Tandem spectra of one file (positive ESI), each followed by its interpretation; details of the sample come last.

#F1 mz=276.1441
strong (>20%): 230.138 [C11H20NO4+ (CH2O2 lost)],212.129,258.132 [C12H20NO5+ (H2O lost)],161.068,132.101 [C6H14NO2+ (C6H8O4 lost)],86.097 [C5H12N+ (C7H10O6 lost)]. medium (5-20%): 112.039 [C5H6NO2+ (C7H16O4 lost)],128.107 [C7H14NO+ (C5H8O5 lost)],143.059,276.145 [C12H22NO6+ (precursor)],97.029,210.111,164.106 [C10H14NO+ (C2H8O5 lost)],87.032.
Call: Composition C12H22NO6+; not identified further. Class: Carboxylic acids and derivatives. RT 24 s.
Structure candidates for C12H23NO7 [M+H-H2O]+, most likely first: CC(C)CC(NCC(=O)C(O)C(O)C(O)CO)C(=O)O, p=18%; CC(C)CC(NC(C=O)C(O)C(O)C(O)CO)C(=O)O, p=16%; something else, p=66%

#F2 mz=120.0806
strong (>20%): 103.054 [C8H7+ (NH3 lost)],105.045,91.054 [C7H7+ (CH3N lost)],95.050,77.039 [C6H5+ (C2H5N lost)],120.081 [C8H10N+ (precursor)]. medium (5-20%): 118.064,104.057,106.046. weak (<5%): 102.044,92.057.
Call: Composition C8H10N+; not identified further. Possibly formed in the source. RT 28 s.

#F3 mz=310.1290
strong (>20%): 136.075 [C8H10NO+ (C7H10O5 lost)],165.055 [C9H9O3+ (C6H11NO3 lost)],120.081 [C8H10N+ (C7H10O6 lost)],123.043 [C7H7O2+ (C8H13NO4 lost)],147.044 [C9H7O2+ (C6H13NO4 lost)],132.081 [C9H10N+ (C6H10O6 lost)],264.123 [C14H18NO4+ (CH2O2 lost)]. medium (5-20%): 202.087 [C12H12NO2+ (C3H8O4 lost)],292.117 [C15H18NO5+ (H2O lost)],166.088,119.049 [C8H7O+ (C7H13NO5 lost)],182.082 [C9H12NO3+ (C6H8O3 lost)],248.093,91.055 [C7H7+].
Call: Composition C15H20NO6+; not identified further. Class: Carboxylic acids and derivatives. RT 30 s.

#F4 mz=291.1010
strong (>20%): 145.031 [C6H9O2S+ (C5H10N2O3 lost)],84.045 [C4H6NO+],73.011 [C3H5S+]. medium (5-20%): 130.049 [C5H8NO3+ (C6H11NO2S lost)],147.030,105.069,146.036. weak (<5%): 156.064,102.055,162.059 [C6H12NO2S+ (C5H7NO3 lost)].
Call: Tentative: Glutamyl-S-allylcysteine (C11H18N2O5S, [M+H]+), C=CCSCC(NC(=O)CCC(N)C(=O)O)C(=O)O, or a close isomer. Compound class: Organic acids and derivatives / Carboxylic acids and derivatives. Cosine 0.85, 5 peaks. RT 46 s.

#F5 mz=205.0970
strong (>20%): 146.060 [C9H8NO+ (C2H5NO lost)],118.065 [C8H8N+ (piece *c1c[nH]c2ccccc12)],143.072 [C10H9N+•],144.080 [C10H10N+ (CH3NO2 lost)],132.080 [C9H10N+ (piece *Cc1c[nH]c2ccccc12)],142.065 [C10H8N+ (CH5NO2 lost)]. medium (5-20%): 170.059 [C11H8NO+ (H2O + NH3 lost)],159.092 [C10H11N2+ tryptophan immonium],117.058 [C8H7N+•],115.054 [C9H7+ (C2H6N2O2 lost)],188.071 [C11H10NO2+ (NH3 lost)],130.065 [C9H8N+ indolylmethyl (quinolinium)],147.063,91.054 [C7H7+ (C4H6N2O2 lost)].
Call: Level 2: Tryptophan | C11H12N2O2 | [M+H]+ | NC(Cc1c[nH]c2ccccc12)C(=O)O. Class: Organoheterocyclic compounds > Indoles and derivatives. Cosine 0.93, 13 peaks. RT 53 s.

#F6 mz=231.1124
strong (>20%): 158.096 [C11H12N+ (C2H3NO2 lost)],143.072 [C10H9N+•],168.081 [C12H10N+ (CH5NO2 lost)]. medium (5-20%): 169.088 [C12H11N+•],154.063,130.065 [C9H8N+ indolylmethyl (quinolinium)],156.082,157.089 [C11H11N+•],159.101,144.080 [C10H10N+ (C3H5NO2 lost)],118.066,188.071,214.089,141.071.
Call: C13H14N2O2, seen as [M+H]+. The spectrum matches Tetrahydroharman-3-carboxylic acid, CC1NC(C(=O)O)Cc2c1[nH]c1ccccc21 (MSI level 2). Compound class: Harmala alkaloids. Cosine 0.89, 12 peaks. RT 105 s.

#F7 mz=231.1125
strong (>20%): 158.096 [C11H12N+ (C2H3NO2 lost)],143.073 [C10H9N+•],168.080 [C12H10N+ (CH5NO2 lost)]. medium (5-20%): 157.089 [C11H11N+•],130.065 [C9H8N+ indolylmethyl (quinolinium)],144.079,156.081 [C11H10N+ (C2H5NO2 lost)],146.059 [C9H8NO+ (C4H7NO lost)],154.065 [C11H8N+ (C2H7NO2 lost)],159.098,169.086. weak (<5%): 118.065 [C8H8N+ (C5H7NO2 lost)],188.070 [C11H10NO2+ (C2H5N lost)],167.072.
Call: [M+H]+ of Tetrahydroharman-3-carboxylic acid (C13H14N2O2); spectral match. CC1NC(C(=O)O)Cc2c1[nH]c1ccccc21. (Alkaloids and derivatives > Harmala alkaloids). RT 107 s.

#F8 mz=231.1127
strong (>20%): 158.096 [C11H12N+ (C2H3NO2 lost)],143.073 [C10H9N+•],168.081 [C12H10N+ (CH5NO2 lost)]. medium (5-20%): 130.065 [C9H8N+ indolylmethyl (quinolinium)],157.088 [C11H11N+•],154.065 [C11H8N+ (C2H7NO2 lost)],144.079,146.060 [C9H8NO+ (C4H7NO lost)],156.080 [C11H10N+ (C2H5NO2 lost)],159.100,169.085. weak (<5%): 188.070 [C11H10NO2+ (C2H5N lost)],118.065 [C8H8N+ (C5H7NO2 lost)],167.072.
Call: [M+H]+, C13H14N2O2, CC1NC(C(=O)O)Cc2c1[nH]c1ccccc21, Tetrahydroharman-3-carboxylic acid [level 2]. Class: Alkaloids and derivatives > Harmala alkaloids. RT 109 s.

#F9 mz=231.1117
strong (>20%): 158.096 [C11H12N+ (C2H3NO2 lost)],143.072 [C10H9N+•],168.080 [C12H10N+ (CH5NO2 lost)]. medium (5-20%): 130.065 [C9H8N+ indolylmethyl (quinolinium)],154.067,144.080 [C10H10N+ (C3H5NO2 lost)],157.088 [C11H11N+•],156.082,159.099,146.062,118.067,155.069. weak (<5%): 196.073,169.086.
Call: Level 2: Tetrahydroharman-3-carboxylic acid | C13H14N2O2 | [M+H]+ | OC(=O)C1Cc2c([nH]c3ccccc23)C(C)N1. Compound class: Alkaloids and derivatives > Harmala alkaloids. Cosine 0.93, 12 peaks. RT 150 s.

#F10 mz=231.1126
strong (>20%): 158.096 [C11H12N+ (C2H3NO2 lost)],143.073 [C10H9N+•],168.081 [C12H10N+ (CH5NO2 lost)]. medium (5-20%): 130.066 [C9H8N+ indolylmethyl (quinolinium)],156.080 [C11H10N+ (C2H5NO2 lost)],144.080 [C10H10N+ (C3H5NO2 lost)],157.086,159.096,146.059 [C9H8NO+ (C4H7NO lost)],154.064,167.072. weak (<5%): 196.076 [C13H10NO+ (H2O + NH3 lost)],214.085 [C13H12NO2+ (NH3 lost)],169.084.
Call: Putatively Tetrahydroharman-3-carboxylic acid (C13H14N2O2, [M+H]+): CC1NC(C(=O)O)Cc2c1[nH]c1ccccc21. Compound class: Alkaloids and derivatives / Harmala alkaloids. RT 152 s.

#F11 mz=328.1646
strong (>20%): 158.096 [C11H12N+ (C7H10N2O3 lost)],171.077 [C7H11N2O3+ (C11H11N lost)],125.070 [C6H9N2O+],185.106 [C12H13N2+ (C6H9NO3 lost)]. medium (5-20%): 168.080 [C12H10N+ (C6H12N2O3 lost)],143.073 [C10H9N+•],114.055 [C5H8NO2+],184.075 [C12H10NO+ (C6H12N2O2 lost)],170.095 [C12H12N+ (C6H10N2O3 lost)],196.078,144.082,170.060 [C11H8NO+ (C7H14N2O2 lost)],159.098,156.079.
Call: C18H22N3O3+; most likely C18H21N3O3 as [M+H]+. No structure assigned. Class: Harmala alkaloids. RT 215 s.
Structure candidates for C18H21N3O3 [M+H]+, most likely first: CC1NC(C(=O)N2CCCC2C(=O)O)Cc2c1[nH]c1ccccc21 (in silico), p=17%; something else, p=83%

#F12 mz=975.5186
strong (>20%): 457.368 [C30H49O3+],439.358 [C30H47O2+],169.049 [C8H9O4+],421.346 [C30H45O+],163.060 [C6H11O5+],458.372,440.360,141.018 [C6H5O4+],145.049 [C6H9O4+],109.028 [C6H5O2+]. medium (5-20%): 331.102 [C14H19O9+],159.029 [C6H7O5+],615.388 [C36H55O8+],127.040.
Call: C48H79O20+; most likely C48H78O20 as [M+H]+. No structure assigned. RT 323 s.

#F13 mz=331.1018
strong (>20%): 127.038 [C6H7O3+],109.028 [C6H5O2+],149.059 [C9H9O2+ (C5H10O7 lost)]. medium (5-20%): 81.034 [C5H5O+],169.048 [C8H9O4+ (C6H10O5 lost)],105.031,128.040.
Call: Composition C14H19O9+; not identified further. Class: Carboxylic acids and derivatives. RT 324 s.

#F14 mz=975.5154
strong (>20%): 457.367 [C30H49O3+],439.358,453.337 [C30H45O3+],421.346 [C30H45O+],163.061,141.018 [C6H5O4+],169.049 [C8H9O4+],455.351 [C30H47O3+],458.372. medium (5-20%): 440.366 [C30H48O2+•],471.348,109.026,437.348 [C23H49O7+],145.050.
Call: C48H79O20+; most likely C48H78O20 as [M+H]+. No structure assigned. RT 325 s.

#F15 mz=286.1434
strong (>20%): 201.055 [C12H9O3+ (piece *C(=O)C=CC=Cc1ccc2c(c1)OCO2)],135.044 [C8H7O2+ (C9H13NO lost)],143.048 [C10H7O+ (C7H13NO2 lost)],171.044 [C11H7O2+ (C6H13NO lost)]. medium (5-20%): 286.145 [C17H20NO3+ (precursor)],115.055,173.059 [C11H9O2+ (piece *C=CC=Cc1ccc2c(c1)OCO2)],202.058,159.043 [C10H7O2+ (C7H13NO lost)],136.048. weak (<5%): 151.097,180.956,203.055.
Call: Neutral formula C17H19NO3 ([M+H]+); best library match Piperine, SMILES O=C(C=CC=Cc1ccc2c(c1)OCO2)N1CCCCC1. Compound class: Alkaloids and derivatives. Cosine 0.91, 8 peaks. RT 364 s.

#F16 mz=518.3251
strong (>20%): 184.073 [C5H15NO4P+],518.324 [C26H49NO7P+ (precursor)],104.107 [C5H14NO+]. medium (5-20%): 185.076,125.000 [C2H6O4P+]. weak (<5%): 500.315,258.110 [C8H21NO6P+],335.256,86.097,501.313,186.078,336.259,105.109.
Call: Fragments are those of a lysophosphatidylcholine. Mass fits LPC 18:3, C26H48NO7P, as [M+H]+. RT 390 s.

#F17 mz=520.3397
strong (>20%): 184.073 [C5H15NO4P+],104.107 [C5H14NO+],520.340 [C26H51NO7P+ (precursor)]. medium (5-20%): 125.000 [C2H6O4P+],185.076. weak (<5%): 502.329 [C26H49NO6P+ (H2O lost)],86.096,337.274,258.109,503.332,105.110.
Call: [M+H]+ of LPC 18:2, C26H50NO7P (rule-based lipid annotation). RT 410 s.

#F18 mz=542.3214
strong (>20%): 483.248 [C23H41NaO7P+ (C3H9N lost)],104.106 [C5H14NO+],484.252. medium (5-20%): 542.320,337.274 [C21H37O3+],146.981 [C2H5NaO4P+],473.196. weak (<5%): 502.328 [C26H49NO6P+ (HNaO lost)],485.254,184.072,338.276,337.205,539.816,86.097.
Call: C26H50NNaO7P+; most likely C26H50NO7P as [M+Na]+. No structure assigned. Class: Glycerophospholipids. RT 410 s.

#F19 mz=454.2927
strong (>20%): 313.274 [C19H37O3+ (C2H8NO4P lost)],314.277. medium (5-20%): 282.279 [C18H36NO+ (C3H9O6P lost)],239.237 [C16H31O+]. weak (<5%): 257.248,109.101.
Call: Level 3: LPE 16:0 | C21H44NO7P | [M+H]+. RT 411 s.

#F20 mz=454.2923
strong (>20%): 313.273 [C19H37O3+ (C2H8NO4P lost)],314.276. medium (5-20%): 282.278 [C18H36NO+ (C3H9O6P lost)],155.008. weak (<5%): 315.280,283.280,313.219,173.025,239.236,216.065,393.240,98.983,198.056,142.023.
Call: LPE 16:0, C21H44NO7P, [M+H]+; lysophosphatidylethanolamine by its class-specific fragments. The spectrum gives chain length, not branching or attachment site. RT 418 s.

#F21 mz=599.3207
strong (>20%): 339.290 [C21H39O3+]. medium (5-20%): 340.295,155.009 [C3H8O5P+],335.073 [C9H20O11P+],339.246. weak (<5%): 247.242 [C18H31+],542.324.
Call: C27H52O12P+; most likely C27H51O12P as [M+H]+. No structure assigned. Class: Glycerophospholipids. RT 418 s.

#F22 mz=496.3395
strong (>20%): 184.073 [C5H15NO4P+],104.107 [C5H14NO+]. medium (5-20%): 496.340 [C24H51NO7P+ (precursor)],125.000 [C2H6O4P+],185.075,313.273 [C19H37O3+ (C5H14NO4P lost)]. weak (<5%): 86.096,478.329,258.109,314.278,479.331,105.109.
Call: [M+H]+ of LPC 16:0, C24H50NO7P (rule-based lipid annotation). The spectrum gives chain length, not branching or attachment site. RT 423 s.

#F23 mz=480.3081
strong (>20%): 339.288 [C21H39O3+ (C2H8NO4P lost)],340.292,313.274 [C19H37O3+ (C4H10NO4P lost)]. medium (5-20%): 308.296,461.201,184.072 [C5H15NO4P+]. weak (<5%): 95.085 [C7H11+],173.019,155.009.
Call: Composition C23H47NO7P+; not identified further. Class: Glycerophospholipids. RT 428 s.

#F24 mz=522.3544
strong (>20%): 184.073 [C5H15NO4P+],104.107 [C5H14NO+]. medium (5-20%): 522.354 [C26H53NO7P+ (precursor)],185.076,124.999 [C2H6O4P+]. weak (<5%): 504.345 [C26H51NO6P+ (H2O lost)],339.288,86.096,258.109,105.109,505.346,340.289.
Call: [M+H]+ of LPC 18:1, C26H52NO7P (rule-based lipid annotation). RT 432 s.

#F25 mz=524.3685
strong (>20%): 184.072 [C5H15NO4P+]. medium (5-20%): 104.107 [C5H14NO+],524.368 [C26H55NO7P+ (precursor)],124.999 [C2H6O4P+],185.072,86.097. weak (<5%): 341.302,506.353,507.365,258.114,105.110,186.077,143.012,166.066.
Call: lysophosphatidylcholine; LPC 18:0; C26H54NO7P; [M+H]+. RT 460 s.

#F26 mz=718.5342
strong (>20%): 577.515 [C37H69O4+ (C2H8NO4P lost)],578.520,282.275. medium (5-20%): 184.072 [C5H15NO4P+],265.253 [C18H33O+],579.505. weak (<5%): 575.500 [C37H67O4+ (C2H10NO4P lost)],239.235,283.276.
Call: Composition C39H77NO8P+; not identified further. Class: Glycerophospholipids. RT 470 s.

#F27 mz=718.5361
strong (>20%): 577.518 [C37H69O4+ (C2H8NO4P lost)],578.520,282.277 [C18H36NO+]. medium (5-20%): 184.072 [C5H15NO4P+],239.234,579.519,265.255. weak (<5%): 575.500,270.312,308.287,337.272,195.001,283.284.
Call: Composition C39H77NO8P+; not identified further. Class: Glycerophospholipids. RT 472 s.

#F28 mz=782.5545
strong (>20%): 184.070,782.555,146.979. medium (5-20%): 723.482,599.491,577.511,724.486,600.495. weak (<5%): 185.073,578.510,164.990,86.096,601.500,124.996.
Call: Unassigned. RT 637 s.

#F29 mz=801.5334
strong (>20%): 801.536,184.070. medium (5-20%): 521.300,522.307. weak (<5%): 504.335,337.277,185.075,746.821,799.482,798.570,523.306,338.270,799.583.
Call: No confident match or formula. RT 649 s.

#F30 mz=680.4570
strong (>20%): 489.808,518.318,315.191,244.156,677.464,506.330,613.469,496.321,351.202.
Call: No annotation. RT 698 s.

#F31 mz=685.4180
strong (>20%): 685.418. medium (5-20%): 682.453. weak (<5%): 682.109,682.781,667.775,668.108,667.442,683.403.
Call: Not annotated. RT 706 s.

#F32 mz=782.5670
strong (>20%): 184.073,782.567 [C42H82NNaO8P+ (precursor)],146.981 [C2H5NaO4P+]. medium (5-20%): 723.490 [C39H73NaO8P+ (C3H9N lost)],599.500,577.517,724.496,600.503. weak (<5%): 185.074,578.520,86.096,725.497,164.989,780.550.
Call: Composition C42H82NNaO8P+; not identified further. Class: Glycerophospholipids. RT 782 s.

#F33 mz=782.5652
strong (>20%): 184.073,782.566 [C42H82NNaO8P+ (precursor)]. medium (5-20%): 146.981 [C2H5NaO4P+],723.494 [C39H73NaO8P+ (C3H9N lost)],599.504 [C39H67O4+ (C3H15NNaO4P lost)],577.521,600.504,724.494. weak (<5%): 185.076,86.096,578.517,725.499,780.551,164.988.
Call: Composition C42H82NNaO8P+; not identified further. Class: Glycerophospholipids. RT 784 s.

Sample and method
Source given for the study: food metagenome
MS platform: maXis
Sample: material: Soybean_derived_products; setting: solid material, frozen; method: C18 reverse phase UHPLC, ESI positive, Bruker maXis impact HD; extract: ethanol-water (19:1); food category: food_source_plant
Title: GFOP - Food - Beverage - Data set 1
